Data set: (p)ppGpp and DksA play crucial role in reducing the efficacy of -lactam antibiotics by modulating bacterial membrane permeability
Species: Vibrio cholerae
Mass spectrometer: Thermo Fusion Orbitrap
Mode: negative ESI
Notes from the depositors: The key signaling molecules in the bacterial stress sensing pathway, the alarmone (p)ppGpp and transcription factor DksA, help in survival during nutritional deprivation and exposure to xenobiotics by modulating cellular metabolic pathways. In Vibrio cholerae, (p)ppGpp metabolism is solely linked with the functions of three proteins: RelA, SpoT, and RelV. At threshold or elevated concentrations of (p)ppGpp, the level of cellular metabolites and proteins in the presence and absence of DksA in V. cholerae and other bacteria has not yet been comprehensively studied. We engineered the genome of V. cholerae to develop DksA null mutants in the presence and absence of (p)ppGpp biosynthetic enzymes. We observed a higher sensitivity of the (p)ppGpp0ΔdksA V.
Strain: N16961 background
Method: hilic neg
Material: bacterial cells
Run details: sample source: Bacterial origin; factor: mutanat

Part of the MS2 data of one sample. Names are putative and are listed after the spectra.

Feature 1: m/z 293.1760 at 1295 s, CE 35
221.1541 100 = C14H21O2- (C3H4O2 lost)
236.1052 73 = C13H16O4-•
220.1464 39 = C14H20O2-•
70.0429 19
64.9853 14
58.0881 14
59.9092 14
Feature 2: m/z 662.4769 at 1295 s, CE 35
227.2012 100 = C14H27O2-
255.2326 33 = C16H31O2-
662.4748 19 = C35H69NO8P- precursor
108.9014 12
92.9276 8
617.2135 8
94.9247 6
147.8349 6
452.2754 6
206.7818 6
185.0022 5
190.9971 5
483.0517 5
110.0388 5
95.8725 5
91.0049 5
144.1742 5
645.1940 5
97.0142 5 = CH5O5-
567.3523 5
Feature 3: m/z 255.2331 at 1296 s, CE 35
255.2325 100 = C16H31O2- precursor
59.0135 44 = C2H3O2- (C14H28 lost)
75.0620 2
119.8460 2
50.9799 2
82.9973 2
Feature 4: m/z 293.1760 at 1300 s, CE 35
221.1543 100 = C14H21O2- (C3H4O2 lost)
236.1048 44 = C13H16O4-•
220.1462 42 = C14H20O2-•
123.9327 14
107.9955 12
134.9317 11
Feature 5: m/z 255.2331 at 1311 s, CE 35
255.2326 100 = C16H31O2- precursor
59.0135 43 = C2H3O2- (C14H28 lost)
156.9904 3
125.9734 2
76.1035 2
219.1242 2
59.0394 2
74.0099 2
Feature 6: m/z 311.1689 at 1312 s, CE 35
311.1682 100 = C17H27O3S- precursor
183.0116 45 = C8H7O3S- (C9H20 lost)
184.0195 11 = C8H8O3S-•
59.9002 8
59.0134 8 = C2H3O2-
239.1484 7
80.0194 7
50.9398 7
Feature 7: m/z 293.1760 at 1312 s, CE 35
221.1543 100 = C14H21O2- (C3H4O2 lost)
236.1053 70 = C13H16O4-•
220.1464 44 = C14H20O2-•
199.1645 16
139.0125 15
154.0195 14
57.9658 14
100.0865 14
115.9461 13
Feature 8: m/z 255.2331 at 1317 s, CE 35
255.2325 100 = C16H31O2- precursor
59.0135 46 = C2H3O2- (C14H28 lost)
141.9089 2
198.0387 2
118.8742 2
55.9779 2
119.9501 2
103.9485 2
Feature 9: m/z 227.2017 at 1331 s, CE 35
227.2014 100 = C14H27O2- precursor
59.0135 52 = C2H3O2- (C12H24 lost)
95.0697 8
80.0752 8
114.1102 8
68.9819 7
74.9583 7
Feature 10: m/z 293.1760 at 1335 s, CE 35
221.1541 100 = C14H21O2- (C3H4O2 lost)
236.1049 45 = C13H16O4-•
220.1463 32 = C14H20O2-•
96.9596 15
134.8669 12
52.9510 12
61.9077 11
287.1224 10
54.9019 10
Feature 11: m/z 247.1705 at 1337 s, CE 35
247.1700 100 = C16H23O2- precursor
175.0758 44 = C11H11O2- (C5H12 lost)
176.0835 41 = C11H12O2-•
108.9014 30
61.9879 23
147.0804 19 = C10H11O- (C6H12O lost)
118.1232 15
53.9872 14
Feature 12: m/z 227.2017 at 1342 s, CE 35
227.2014 100 = C14H27O2- precursor
59.0135 56 = C2H3O2- (C12H24 lost)
225.2682 10
214.0131 10
90.0626 9
79.9050 9
97.0537 9

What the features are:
1 (293.1760): Ion formula C17H25O4-; adduct and structure open.
2 (662.4769): Likely formula C35H70NO8P ([M-H]-, ion C35H69NO8P-). Class: Glycerophospholipids.
3 (255.2331): Ion formula C16H31O2-; adduct and structure open. May be an in-source fragment.
4 (293.1760): Level 4: C17H25O4-.
5 (255.2331): Ion formula C16H31O2-; adduct and structure open. (p = 0.94).
Chance of each structure for C16H32O2 [M-H]-: tetradecan-2-yl acetate, CCCCCCCCCCCCC(C)OC(C)=O 0.08; Tetradecyl acetate, CCCCCCCCCCCCCCOC(C)=O 0.04; tetradecan-7-yl acetate, CCCCCCCC(CCCCCC)OC(C)=O 0.04; tetradecan-6-yl acetate, CCCCCCCCC(CCCCC)OC(C)=O 0.03; something else 0.81
6 (311.1689): Likely formula C17H28O3S ([M-H]-, ion C17H27O3S-). Class: Benzene and substituted derivatives.
Chance of each structure for C17H28O3S [M-H]-: 4-undecan-3-ylbenzenesulfonic acid, CCCCCCCCC(CC)c1ccc(S(=O)(=O)O)cc1 0.13; 4-undecan-6-ylbenzenesulfonic acid, CCCCCC(CCCCC)c1ccc(S(=O)(=O)O)cc1 0.11; C11-LAS, CCCCCCC(CCCC)c1ccc(S(=O)(=O)O)cc1 0.07; 4-undecan-2-ylbenzenesulfonic acid, CCCCCCCCCC(C)c1ccc(S(=O)(=O)O)cc1 0.07; something else 0.62
7 (293.1760): Ion formula C17H25O4-; adduct and structure open.
8 (255.2331): Ion formula C16H31O2-; adduct and structure open.
Chance of each structure for C16H32O2 [M-H]-: tetradecan-2-yl acetate, CCCCCCCCCCCCC(C)OC(C)=O 0.05; Tetradecyl acetate, CCCCCCCCCCCCCCOC(C)=O 0.04; tetradecan-6-yl acetate, CCCCCCCCC(CCCCC)OC(C)=O 0.04; tetradecan-7-yl acetate, CCCCCCCC(CCCCCC)OC(C)=O 0.04; something else 0.83
9 (227.2017): Likely formula C14H28O2 ([M-H]-, ion C14H27O2-).
Chance of each structure for C14H28O2 [M-H]-: Dodecyl acetate, CCCCCCCCCCCCOC(C)=O 0.13; something else 0.87
10 (293.1760): Ion formula C17H25O4-; adduct and structure open.
11 (247.1705): Ion formula C16H23O2-; adduct and structure open. (p = 0.99)
12 (227.2017): Likely formula C14H28O2 ([M-H]-, ion C14H27O2-). (p = 0.95).
Chance of each structure for C14H28O2 [M-H]-: Dodecyl acetate, CCCCCCCCCCCCOC(C)=O 0.14; something else 0.86
